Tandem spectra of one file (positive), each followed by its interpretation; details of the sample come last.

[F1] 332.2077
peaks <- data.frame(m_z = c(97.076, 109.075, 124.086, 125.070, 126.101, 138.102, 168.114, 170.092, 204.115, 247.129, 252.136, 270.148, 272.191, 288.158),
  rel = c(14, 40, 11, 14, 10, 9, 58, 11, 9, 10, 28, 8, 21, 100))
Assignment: Not annotated. It comes off at 6.4 min.

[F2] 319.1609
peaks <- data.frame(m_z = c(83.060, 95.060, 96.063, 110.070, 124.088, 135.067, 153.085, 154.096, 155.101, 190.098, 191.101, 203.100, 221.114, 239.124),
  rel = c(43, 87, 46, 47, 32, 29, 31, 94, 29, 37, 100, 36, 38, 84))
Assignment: Unknown. It comes off at 6.4 min.

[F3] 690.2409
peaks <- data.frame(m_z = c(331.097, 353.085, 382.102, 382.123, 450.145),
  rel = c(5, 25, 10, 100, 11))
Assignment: No annotation. It comes off at 6.4 min.

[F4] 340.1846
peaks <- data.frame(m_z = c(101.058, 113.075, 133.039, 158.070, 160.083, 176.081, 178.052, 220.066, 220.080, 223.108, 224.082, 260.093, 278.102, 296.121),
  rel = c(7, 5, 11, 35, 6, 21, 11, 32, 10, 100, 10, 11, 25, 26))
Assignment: Unknown. It comes off at 6.5 min.

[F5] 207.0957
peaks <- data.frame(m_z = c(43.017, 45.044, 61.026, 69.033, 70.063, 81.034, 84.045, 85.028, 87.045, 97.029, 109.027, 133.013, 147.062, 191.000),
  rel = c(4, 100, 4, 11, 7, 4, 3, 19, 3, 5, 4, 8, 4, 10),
  ann = c("C2H3O+", NA, NA, "C4H5O+", "C4H8N+", "C5H5O+", NA, "C4H5O2+", NA, "C5H5O2+", NA, "C4H5O5+ loss of C3H10N2", NA, NA))
Assignment: C7H15N2O5+; most likely C7H14N2O5 as [M+H]+. No structure assigned. Estimated probability 0.94. It comes off at 6.9 min.
Chance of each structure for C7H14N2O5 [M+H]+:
  NC=NC1OC(CO)C(O)C(O)C1O (in silico): 7%
  CN=NC1OC(CO)C(O)C(O)C1O (in silico): 6%
  none of these: 87%

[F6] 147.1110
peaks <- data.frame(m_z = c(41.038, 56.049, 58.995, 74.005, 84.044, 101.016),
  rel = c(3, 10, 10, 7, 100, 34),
  ann = c(NA, "C3H6N+ loss of C3H9NO2", NA, NA, "C4H6NO+ loss of C2H9NO", NA))
Assignment: Ion formula C6H15N2O2+; adduct and structure open. Estimated probability 1.00. It comes off at 7.0 min.

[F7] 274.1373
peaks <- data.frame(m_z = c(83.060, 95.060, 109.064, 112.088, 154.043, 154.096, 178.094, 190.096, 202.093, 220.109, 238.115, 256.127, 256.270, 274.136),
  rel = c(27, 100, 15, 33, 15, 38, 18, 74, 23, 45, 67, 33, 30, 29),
  ann = c("C4H7N2+", "C5H7N2+", "C7H9O+", NA, NA, "C7H12N3O+", NA, "C10H12N3O+ loss of CH8O4", NA, "C11H14N3O2+ loss of 3 H2O", "C11H16N3O3+ loss of 2 H2O", "C11H18N3O4+ loss of H2O", NA, "C11H20N3O5+ precursor"))
Assignment: C11H20N3O5+; most likely C11H19N3O5 as [M+H]+. No structure assigned. Estimated probability 0.95. It comes off at 7.0 min.
Chance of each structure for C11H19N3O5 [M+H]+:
  O=CC(NCCc1c[nH]cn1)C(O)C(O)C(O)CO (in silico): 8%
  O=C(CNCCc1cnc[nH]1)C(O)C(O)C(O)CO (in silico): 5%
  none of these: 87%

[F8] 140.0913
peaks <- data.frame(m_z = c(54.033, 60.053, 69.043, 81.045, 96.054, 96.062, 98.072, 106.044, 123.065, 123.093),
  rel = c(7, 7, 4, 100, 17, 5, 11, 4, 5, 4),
  ann = c("C3H4N+ loss of C2H6N4", NA, "C3H5N2+ loss of C2H5N3", "C4H5N2+ loss of CH5N3", "C4H6N3+ loss of CH4N2", NA, "C4H8N3+ loss of CH2N2", NA, "C5H7N4+ loss of NH3", NA))
Assignment: Level 4: C5H9N5 | [M+H]+. It comes off at 7.1 min.

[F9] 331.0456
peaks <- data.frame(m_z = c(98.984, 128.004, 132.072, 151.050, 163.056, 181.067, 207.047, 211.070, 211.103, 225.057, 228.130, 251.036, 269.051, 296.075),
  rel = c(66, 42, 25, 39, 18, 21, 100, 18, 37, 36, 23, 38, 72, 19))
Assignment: Not annotated. It comes off at 7.2 min.

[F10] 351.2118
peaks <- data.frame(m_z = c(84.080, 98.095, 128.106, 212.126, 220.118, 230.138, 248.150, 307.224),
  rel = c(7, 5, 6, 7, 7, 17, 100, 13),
  ann = c("C5H10N+", "C6H12N+", "C7H14NO+", "C11H18NO3+", "C10H14N5O+", "C12H16N5+", "C12H18N5O+", "C15H27N6O+ loss of CO2"))
Assignment: Ion formula C16H27N6O3+; adduct and structure open. Another ion of the same compound would help confirm this. Estimated probability 0.94. It comes off at 7.3 min.

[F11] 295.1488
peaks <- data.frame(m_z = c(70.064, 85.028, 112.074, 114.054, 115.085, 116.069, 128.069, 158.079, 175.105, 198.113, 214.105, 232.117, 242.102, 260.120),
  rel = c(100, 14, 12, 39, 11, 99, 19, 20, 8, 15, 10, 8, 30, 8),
  ann = c("C4H8N+", "C4H5O2+", "C6H10NO+", "C5H8NO2+", "C5H11N2O+", "C5H10NO2+", "C6H10NO2+", "C7H12NO3+", "C7H15N2O3+", "C10H16NO3+ loss of CH7NO4", "C10H16NO4+ loss of CH7NO3", "C10H18NO5+ loss of CH5NO2", "C11H16NO5+ loss of 2 H2O + NH3", NA))
Assignment: C11H23N2O7+; most likely C11H22N2O7 as [M+H]+. No structure assigned. Estimated probability 0.94. It comes off at 7.4 min.

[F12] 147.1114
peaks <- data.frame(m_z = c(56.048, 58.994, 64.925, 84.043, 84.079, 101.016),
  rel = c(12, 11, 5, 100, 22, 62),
  ann = c("C3H6N+ loss of C3H9NO2", NA, NA, "C4H6NO+ loss of C2H9NO", "C5H10N+ loss of CH5NO2", NA))
Assignment: Ion formula C6H15N2O2+; adduct and structure open. Estimated probability 1.00. It comes off at 7.5 min.

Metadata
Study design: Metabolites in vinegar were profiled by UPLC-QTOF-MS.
Preparation in this study: UPLC-QTOF-MS of vinegar, positive mode.
Run type: pooled QC
Method: positive mode UPLC-QTOF
Project: Analysis of metabolites in vinegar using UPLC-Qtof-MS
